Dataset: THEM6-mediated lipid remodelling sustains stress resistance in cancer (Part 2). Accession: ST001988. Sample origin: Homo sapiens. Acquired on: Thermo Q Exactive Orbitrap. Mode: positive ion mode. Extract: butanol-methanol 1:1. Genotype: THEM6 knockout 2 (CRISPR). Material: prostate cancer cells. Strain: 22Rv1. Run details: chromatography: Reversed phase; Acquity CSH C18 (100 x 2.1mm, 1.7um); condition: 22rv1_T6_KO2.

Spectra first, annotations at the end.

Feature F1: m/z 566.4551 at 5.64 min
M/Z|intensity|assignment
71.0284|3|
86.0967|3|
104.1071|100|C5H14NO+
105.8673|3|
181.0176|3|
184.0739|5|C5H15NO4P+
537.4670|3|
566.4561|45|C30H65NO6P+ (precursor)
Feature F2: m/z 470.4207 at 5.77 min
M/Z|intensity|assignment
106.0865|3|
182.1423|2|
227.2009|3|
270.2430|100|C16H32NO2+
288.2534|8|C16H34NO3+
Feature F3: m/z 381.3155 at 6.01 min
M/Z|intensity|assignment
147.0636|2|
173.0963|84|C12H13O+
227.1429|2|
305.9115|2|
340.3562|5|
356.6798|2|
357.8757|2|
381.3150|100|C27H41O+ (precursor)
Feature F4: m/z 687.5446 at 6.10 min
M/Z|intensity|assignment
52.9304|2|
56.9185|2|
59.0430|2|
59.0497|3|
67.0787|2|
84.9096|3|
184.0734|100|C5H15NO4P+
256.9837|3|
355.0929|3|
388.8618|3|
Feature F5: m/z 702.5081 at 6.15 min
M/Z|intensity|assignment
59.0496|2|
86.0964|2|
184.0736|100|C5H15NO4P+
445.0156|2|

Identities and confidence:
F1 (566.4551): Likely formula C30H64NO6P ([M+H]+, ion C30H65NO6P+). Class: Glycerophospholipids. (p = 0.98)
F2 (470.4207): Composition C28H56NO4+; not identified further. Class: Fatty Acyls.
F3 (381.3155): Composition C27H41O+; not identified further.
F4 (687.5446): Lipid: SM 33:2;O2 (C38H75N2O6P, [M+H]+).
F5 (702.5081): PC 30:2, C38H72NO8P, [M+H]+; phosphatidylcholine by its class-specific fragments.
